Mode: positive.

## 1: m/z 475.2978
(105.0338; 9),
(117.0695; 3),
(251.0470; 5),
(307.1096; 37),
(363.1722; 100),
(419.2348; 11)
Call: Likely formula C28H43O4P ([M+H]+, ion C28H44O4P+). Likely class: Organic phosphoric acids and derivatives. Retention 20.4 min.
Peak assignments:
105.0338 = C7H5O+
251.0470 = C12H12O4P+
307.1096 = C16H20O4P+
363.1722 = C20H28O4P+
419.2348 = C24H36O4P+ (C4H8 lost)
Possible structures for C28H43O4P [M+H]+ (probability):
bis(2,4-ditert-butylphenyl) hydrogen phosphate, CC(C)(C)c1ccc(OP(=O)(O)Oc2ccc(C(C)(C)C)cc2C(C)(C)C)c(C(C)(C)C)c1 (35%)
none of these (65%)

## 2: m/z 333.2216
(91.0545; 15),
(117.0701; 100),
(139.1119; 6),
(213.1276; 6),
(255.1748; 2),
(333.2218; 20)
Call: The ion is best explained as C24H29O+. Retention 20.8 min.
Peak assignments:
91.0545 = C7H7+
117.0701 = C9H9+
139.1119 = C9H15O+
213.1276 = C15H17O+
333.2218 = C24H29O+ (precursor)

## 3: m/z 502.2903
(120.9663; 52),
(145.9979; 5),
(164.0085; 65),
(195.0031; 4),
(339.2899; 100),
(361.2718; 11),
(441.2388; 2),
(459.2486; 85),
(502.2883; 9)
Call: Level 3: C23H46NO7P | [M+Na]+ | LPE 18:1 or isomer. Compound class: lysophosphatidylethanolamine. Retention 22.0 min.
Peak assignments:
145.9979 = C2H6NNaO3P+
164.0085 = C2H8NNaO4P+
195.0031 = C3H9NaO6P+
339.2899 = C21H39O3+
361.2718 = C21H38NaO3+
441.2388 = C21H39NaO6P+ (C2H7NO lost)
459.2486 = C21H41NaO7P+ (C2H5N lost)
502.2883 = C23H46NNaO7P+ (precursor)

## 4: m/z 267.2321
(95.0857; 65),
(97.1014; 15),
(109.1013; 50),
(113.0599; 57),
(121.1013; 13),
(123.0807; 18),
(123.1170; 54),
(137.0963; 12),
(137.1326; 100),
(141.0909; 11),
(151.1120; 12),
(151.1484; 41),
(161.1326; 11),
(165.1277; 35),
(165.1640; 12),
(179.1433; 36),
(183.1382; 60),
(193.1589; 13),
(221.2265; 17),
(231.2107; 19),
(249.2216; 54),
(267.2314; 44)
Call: Likely formula C17H30O2 ([M+H]+, ion C17H31O2+). Retention 22.1 min.
Peak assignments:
95.0857 = C7H11+
97.1014 = C7H13+
109.1013 = C8H13+
113.0599 = C6H9O2+
121.1013 = C9H13+
123.0807 = C8H11O+
123.1170 = C9H15+
137.0963 = C9H13O+
137.1326 = C10H17+
141.0909 = C8H13O2+
151.1120 = C10H15O+
151.1484 = C11H19+
165.1277 = C11H17O+
165.1640 = C12H21+
179.1433 = C12H19O+ (C5H12O lost)
183.1382 = C11H19O2+ (C6H12 lost)
193.1589 = C13H21O+ (C4H10O lost)
221.2265 = C16H29+ (CH2O2 lost)
231.2107 = C17H27+ (2 H2O lost)
249.2216 = C17H29O+ (H2O lost)
267.2314 = C17H31O2+ (precursor)
Possible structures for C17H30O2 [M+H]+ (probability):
4-dodecyl-2-methyl-2H-furan-5-one, CCCCCCCCCCCCC1=CC(C)OC1=O (22%)
Capensifuranone, CCCC(C)CC(C)CC(C)C1OC(=O)C(C)=C1C (7%)
2-heptyl-4-hexyl-2H-furan-5-one, CCCCCCCC1C=C(CCCCCC)C(=O)O1 (6%)
none of these (65%)

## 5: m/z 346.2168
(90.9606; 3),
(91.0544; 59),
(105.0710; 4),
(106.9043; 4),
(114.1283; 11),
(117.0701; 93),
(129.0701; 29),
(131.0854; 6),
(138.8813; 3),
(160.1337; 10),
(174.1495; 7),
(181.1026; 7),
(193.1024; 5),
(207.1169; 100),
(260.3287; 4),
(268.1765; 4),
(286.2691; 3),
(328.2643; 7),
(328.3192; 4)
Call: Ion formula probably C24H28NO+. Retention 22.2 min.
Peak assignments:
91.0544 = C7H7+
105.0710 = C8H9+
114.1283 = C7H16N+
117.0701 = C9H9+
129.0701 = C10H9+
131.0854 = C10H11+
193.1024 = C15H13+
207.1169 = C16H15+

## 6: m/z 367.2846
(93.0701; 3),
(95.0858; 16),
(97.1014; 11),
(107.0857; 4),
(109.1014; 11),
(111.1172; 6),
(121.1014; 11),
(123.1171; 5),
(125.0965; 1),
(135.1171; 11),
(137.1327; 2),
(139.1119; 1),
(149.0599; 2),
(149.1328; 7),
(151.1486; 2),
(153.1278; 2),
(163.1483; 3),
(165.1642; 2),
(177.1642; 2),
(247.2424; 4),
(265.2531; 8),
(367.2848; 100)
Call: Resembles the [M+H-H2O]+ spectrum of MG 18:1 (m/z 339.2894); the precursor differs by +CO. Ion formula C22H39O4+. The formula is firmer than the structure. Retention 22.7 min.
Peak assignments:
93.0701 = C7H9+
95.0858 = C7H11+
97.1014 = C7H13+
107.0857 = C8H11+
109.1014 = C8H13+
111.1172 = C8H15+
121.1014 = C9H13+
123.1171 = C9H15+
125.0965 = C8H13O+
135.1171 = C10H15+
137.1327 = C10H17+
139.1119 = C9H15O+
149.1328 = C11H17+
151.1486 = C11H19+
153.1278 = C10H17O+
163.1483 = C12H19+
165.1642 = C12H21+
177.1642 = C13H21+
247.2424 = C18H31+
265.2531 = C18H33O+
367.2848 = C22H39O4+ (precursor)

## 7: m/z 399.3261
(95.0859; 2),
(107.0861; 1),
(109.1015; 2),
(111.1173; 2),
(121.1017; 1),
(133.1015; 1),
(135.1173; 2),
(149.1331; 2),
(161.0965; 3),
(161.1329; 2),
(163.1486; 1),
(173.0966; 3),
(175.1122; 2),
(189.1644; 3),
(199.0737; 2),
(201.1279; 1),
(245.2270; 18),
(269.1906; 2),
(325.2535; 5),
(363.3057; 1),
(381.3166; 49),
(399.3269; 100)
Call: Ion formula C27H43O2+; adduct and structure open. Likely class: Steroids and steroid derivatives. Retention 22.7 min.
Peak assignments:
109.1015 = C8H13+
135.1173 = C10H15+
149.1331 = C11H17+
161.0965 = C11H13O+
173.0966 = C12H13O+
189.1644 = C14H21+
245.2270 = C18H29+
269.1906 = C19H25O+
325.2535 = C23H33O+ (C4H10O lost)
381.3166 = C27H41O+ (H2O lost)
399.3269 = C27H43O2+ (precursor)
Possible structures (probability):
CC(CCCC(C)(C)O)C1CCC2C3CC=C4CC(=O)C=CC4(C)C3CCC12C as [M+H]+ (29%)
CC(C)C(O)CCC(C)C1CCC2C3C=CC4=CC(=O)CCC4(C)C3CCC12C as [M+H]+ (11%)
9,10-seco-5,7,10(19),22-cholestatetraene-1,3-diol, C=C1C(=CC=C2CCCC3(C)C2CCC3C(C)C=CCC(C)C)CC(O)CC1O as [M+H]+ (6%)
C=C(C)CCCC(C)C1CCC2C3C(O)CC4=CC(=O)CCC4(C)C3CCC12C as [M+H]+ (3%)
7alpha,24-dihydroxycholest-4-en-3-one, CC(C)C(O)CCC(C)C1CCC2C3C(O)CC4=CC(=O)CCC4(C)C3CCC12C as [M+H-H2O]+ (3%)
none of these (48%)

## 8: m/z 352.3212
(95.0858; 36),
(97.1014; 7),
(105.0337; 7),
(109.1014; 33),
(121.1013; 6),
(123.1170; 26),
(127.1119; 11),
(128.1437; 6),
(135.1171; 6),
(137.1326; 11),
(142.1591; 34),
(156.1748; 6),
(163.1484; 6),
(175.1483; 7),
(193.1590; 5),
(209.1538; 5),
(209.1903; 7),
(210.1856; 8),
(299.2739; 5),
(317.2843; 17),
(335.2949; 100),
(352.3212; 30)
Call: Ion formula C22H42NO2+; adduct and structure open. Retention 22.8 min.
Peak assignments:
95.0858 = C7H11+
97.1014 = C7H13+
105.0337 = C7H5O+
109.1014 = C8H13+
121.1013 = C9H13+
123.1170 = C9H15+
127.1119 = C8H15O+
128.1437 = C8H18N+
135.1171 = C10H15+
137.1326 = C10H17+
142.1591 = C9H20N+
156.1748 = C10H22N+
163.1484 = C12H19+
175.1483 = C13H19+
193.1590 = C13H21O+
209.1538 = C13H21O2+
209.1903 = C14H25O+
210.1856 = C13H24NO+
299.2739 = C22H35+ (2 H2O + NH3 lost)
317.2843 = C22H37O+ (H2O + NH3 lost)
335.2949 = C22H39O2+ (NH3 lost)
352.3212 = C22H42NO2+ (precursor)

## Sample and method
Organism or sample type: Homo sapiens
Acquired on: LTQ Orbitrap Velos
This injection: time: 48 h; method: lipidomics, positive mode, LC-MS/MS, LTQ Orbitrap Velos; treatment: icMERS-CoV infection; extract: MPLEx chloroform/methanol, lipid phase; material: primary human airway epithelial cells
Data set: Primary human airway epithelial cells lipidome response to an icMERS coronavirus
